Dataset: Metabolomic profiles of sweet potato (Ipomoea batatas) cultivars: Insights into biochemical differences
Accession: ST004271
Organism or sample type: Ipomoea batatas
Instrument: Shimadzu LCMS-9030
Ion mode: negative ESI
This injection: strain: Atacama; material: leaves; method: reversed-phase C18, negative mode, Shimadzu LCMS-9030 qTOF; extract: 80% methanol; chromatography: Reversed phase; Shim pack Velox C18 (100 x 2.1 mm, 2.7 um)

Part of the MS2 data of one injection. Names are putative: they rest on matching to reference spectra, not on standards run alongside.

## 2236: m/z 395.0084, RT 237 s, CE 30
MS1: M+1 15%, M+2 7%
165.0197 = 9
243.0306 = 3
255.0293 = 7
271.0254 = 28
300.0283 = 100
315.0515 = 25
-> Likely formula C16H12O10S ([M-H]-, ion C16H11O10S-). Estimated probability 0.99.
Possible structures for C16H12O10S [M-H]- (probability): Persicarin, COc1cc(-c2oc3cc(O)cc(O)c3c(=O)c2OS(=O)(=O)O)ccc1O (0.07) | COc1c(-c2ccc(O)c(OS(=O)(=O)O)c2)oc2cc(O)cc(O)c2c1=O (in silico) (0.07) | Tamarixetin 3-O-sulfate, COc1ccc(-c2oc3cc(O)cc(O)c3c(=O)c2OS(=O)(=O)O)cc1O (0.05) | something else (0.81)
Assigned peaks: 165.0197 C8H5O4- | 300.0283 C15H8O7-• | 315.0515 C16H11O7- (loss of SO3)

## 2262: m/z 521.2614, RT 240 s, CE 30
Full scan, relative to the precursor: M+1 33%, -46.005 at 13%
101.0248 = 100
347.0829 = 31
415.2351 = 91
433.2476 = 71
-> Ion formula C24H41O12-; adduct and structure open. Estimated probability 0.96.
Assigned peaks: 101.0248 C4H5O3- | 415.2351 C21H35O8-

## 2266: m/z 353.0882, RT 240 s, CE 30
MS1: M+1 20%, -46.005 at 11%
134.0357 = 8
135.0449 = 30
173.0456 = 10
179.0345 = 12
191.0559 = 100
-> Ion formula C16H17O9-; adduct and structure open. Possibly formed in the source. Estimated probability 1.00.
Assigned peaks: 135.0449 C8H7O2- | 173.0456 C7H9O5- | 179.0345 C9H7O4- | 191.0559 C7H11O6-

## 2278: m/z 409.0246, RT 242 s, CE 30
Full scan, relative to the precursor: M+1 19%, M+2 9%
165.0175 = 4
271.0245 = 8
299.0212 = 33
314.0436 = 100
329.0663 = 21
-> Likely formula C17H14O10S ([M-H]-, ion C17H13O10S-). Estimated probability 0.99.
Assigned peaks: 314.0436 C16H10O7-• | 329.0663 C17H13O7- (loss of SO3)

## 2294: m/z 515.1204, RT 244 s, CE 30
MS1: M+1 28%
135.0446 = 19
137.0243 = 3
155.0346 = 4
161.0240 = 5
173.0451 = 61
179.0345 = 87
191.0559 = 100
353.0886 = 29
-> [M-H]- of 3,4-di-O-caffeoylquinic acid (C25H24O12); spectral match. C(=O)(C=Cc1ccc(O)c(O)c1)OC1CC(O)(C(=O)O)CC(O)C1OC(=O)C=Cc1ccc(O)c(O)c1 Ambiguous: Isochlorogenic acid A (O=C(C=Cc1ccc(O)c(O)c1)OC1CC(O)(C(=O)O)CC(OC(=O)C=Cc2ccc(O)c(O)c2)C1O) fits too.
Assigned peaks: 135.0446 C8H7O2- | 137.0243 C7H5O3- | 155.0346 C7H7O4- | 161.0240 C9H5O3- | 173.0451 C7H9O5- | 179.0345 C9H7O4- | 191.0559 C7H11O6- | 353.0886 C16H17O9-

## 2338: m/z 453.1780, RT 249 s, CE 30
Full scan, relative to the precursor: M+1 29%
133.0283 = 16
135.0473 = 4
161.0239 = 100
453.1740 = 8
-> Likely formula C22H30O10 ([M-H]-, ion C22H29O10-). Estimated probability 0.94.
Assigned peaks: 161.0239 C9H5O3- | 453.1740 C22H29O10- (precursor)

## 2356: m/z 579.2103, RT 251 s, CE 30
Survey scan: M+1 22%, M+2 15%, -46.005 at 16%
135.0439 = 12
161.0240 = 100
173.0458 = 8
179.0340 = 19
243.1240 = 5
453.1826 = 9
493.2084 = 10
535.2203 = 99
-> Ion formula C28H35O13-; adduct and structure open. Estimated probability 0.98.
Assigned peaks: 161.0240 C9H5O3- | 173.0458 C7H9O5- | 179.0340 C9H7O4- | 243.1240 C12H19O5- | 493.2084 C25H33O10- (loss of C3H2O3) | 535.2203 C27H35O11- (loss of CO2)

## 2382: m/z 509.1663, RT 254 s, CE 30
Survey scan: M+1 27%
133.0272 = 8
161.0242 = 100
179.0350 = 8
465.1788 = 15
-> Likely formula C24H30O12 ([M-H]-, ion C24H29O12-). Estimated probability 0.99.
Assigned peaks: 161.0242 C9H5O3- | 179.0350 C9H7O4-

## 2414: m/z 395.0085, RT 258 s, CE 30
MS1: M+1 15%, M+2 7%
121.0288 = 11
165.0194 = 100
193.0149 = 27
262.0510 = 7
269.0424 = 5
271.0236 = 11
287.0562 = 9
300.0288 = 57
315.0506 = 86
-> Likely formula C16H12O10S ([M-H]-, ion C16H11O10S-). Likely class: Flavonoids. Estimated probability 0.99.
Possible structures for C16H12O10S [M-H]- (probability): Rhamnetin 3-O-sulfate, COc1cc(O)c2c(=O)c(OS(=O)(=O)O)c(-c3ccc(O)c(O)c3)oc2c1 (0.07) | COc1cc(O)c2c(=O)c(O)c(-c3ccc(O)c(OS(=O)(=O)O)c3)oc2c1 (in silico) (0.07) | something else (0.86)
Assigned peaks: 121.0288 C7H5O2- | 165.0194 C8H5O4- | 193.0149 C9H5O5- | 287.0562 C15H11O6- | 315.0506 C16H11O7- (loss of SO3)

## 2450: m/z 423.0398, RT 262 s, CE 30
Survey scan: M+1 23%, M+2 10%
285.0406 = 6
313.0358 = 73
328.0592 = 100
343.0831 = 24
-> Ion formula C18H15O10S-; adduct and structure open. Estimated probability 0.99.
Assigned peaks: 285.0406 C15H9O6- | 313.0358 C16H9O7- | 328.0592 C17H12O7-• | 343.0831 C18H15O7- (loss of SO3)

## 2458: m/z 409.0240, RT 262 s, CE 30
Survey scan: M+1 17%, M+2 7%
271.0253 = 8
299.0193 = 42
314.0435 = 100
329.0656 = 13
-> Likely formula C17H14O10S ([M-H]-, ion C17H13O10S-). Estimated probability 0.99.
Assigned peaks: 314.0435 C16H10O7-• | 329.0656 C17H13O7- (loss of SO3)

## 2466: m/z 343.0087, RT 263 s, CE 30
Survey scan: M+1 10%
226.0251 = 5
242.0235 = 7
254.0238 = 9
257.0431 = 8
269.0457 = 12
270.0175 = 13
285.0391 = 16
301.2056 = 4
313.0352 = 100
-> No confident match or formula.

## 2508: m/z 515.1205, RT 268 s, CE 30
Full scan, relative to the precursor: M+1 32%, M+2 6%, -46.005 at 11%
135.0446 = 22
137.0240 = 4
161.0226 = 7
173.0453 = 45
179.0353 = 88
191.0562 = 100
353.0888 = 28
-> Ion formula C25H23O12-; adduct and structure open. Estimated probability 1.00.
Assigned peaks: 135.0446 C8H7O2- | 173.0453 C7H9O5- | 179.0353 C9H7O4- | 191.0562 C7H11O6- | 353.0888 C16H17O9-

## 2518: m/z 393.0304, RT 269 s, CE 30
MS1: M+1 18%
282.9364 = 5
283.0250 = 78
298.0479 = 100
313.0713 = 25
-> Likely formula C17H14O9S ([M-H]-, ion C17H13O9S-). Estimated probability 0.99.
Assigned peaks: 298.0479 C16H10O6-• | 313.0713 C17H13O6- (loss of SO3)

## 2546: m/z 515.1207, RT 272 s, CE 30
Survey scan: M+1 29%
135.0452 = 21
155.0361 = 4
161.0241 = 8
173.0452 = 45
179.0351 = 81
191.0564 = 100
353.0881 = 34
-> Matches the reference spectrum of Isochlorogenic acid A. Formula C25H24O12, ion [M-H]-, structure O=C(C=Cc1ccc(O)c(O)c1)OC1CC(O)(C(=O)O)CC(OC(=O)C=Cc2ccc(O)c(O)c2)C1O. The isomer 3,4-di-O-caffeoylquinic acid (O=C(C=Cc1ccc(O)c(O)c1)OC1CC(O)(C(=O)O)CC(O)C1OC(=O)C=Cc1ccc(O)c(O)c1) fits about as well.
Assigned peaks: 135.0452 C8H7O2- | 161.0241 C9H5O3- | 173.0452 C7H9O5- | 179.0351 C9H7O4- | 191.0564 C7H11O6- | 353.0881 C16H17O9-

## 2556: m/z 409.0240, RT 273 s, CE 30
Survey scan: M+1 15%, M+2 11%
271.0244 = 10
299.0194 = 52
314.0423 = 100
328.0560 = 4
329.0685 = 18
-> Likely formula C17H14O10S ([M-H]-, ion C17H13O10S-). Likely class: Flavonoids. Estimated probability 0.99.
Assigned peaks: 314.0423 C16H10O7-•

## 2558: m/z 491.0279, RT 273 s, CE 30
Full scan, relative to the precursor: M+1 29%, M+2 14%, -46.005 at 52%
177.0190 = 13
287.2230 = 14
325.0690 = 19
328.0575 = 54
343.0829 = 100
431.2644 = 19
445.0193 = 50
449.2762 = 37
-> Ion formula C19H16NaO12S-; adduct and structure open. Another ion of the same compound would help confirm this. Estimated probability 0.97.
Assigned peaks: 177.0190 C9H5O4- | 325.0690 C16H14NaO6- | 343.0829 C18H15O7- | 445.0193 C18H14NaO10S- (loss of CH2O2)

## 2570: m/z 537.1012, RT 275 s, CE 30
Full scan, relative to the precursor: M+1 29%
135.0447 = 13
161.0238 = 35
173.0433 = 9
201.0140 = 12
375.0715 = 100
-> Ion formula C25H22NaO12-; adduct and structure open. Another ion of the same compound would help confirm this. Estimated probability 0.91.
Assigned peaks: 135.0447 C8H7O2- | 161.0238 C9H5O3- | 173.0433 C5H10NaO5- | 375.0715 C18H15O9-

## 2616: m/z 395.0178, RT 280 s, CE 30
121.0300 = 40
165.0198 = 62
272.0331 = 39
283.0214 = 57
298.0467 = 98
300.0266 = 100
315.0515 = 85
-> Not annotated.

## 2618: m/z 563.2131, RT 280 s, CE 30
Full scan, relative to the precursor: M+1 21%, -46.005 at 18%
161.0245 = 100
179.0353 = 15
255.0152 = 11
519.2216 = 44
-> Ion formula C28H35O12-; adduct and structure open. Estimated probability 1.00.
Assigned peaks: 161.0245 C9H5O3- | 179.0353 C9H7O4- | 255.0152 C10H7O8- | 519.2216 C27H35O10- (loss of CO2)
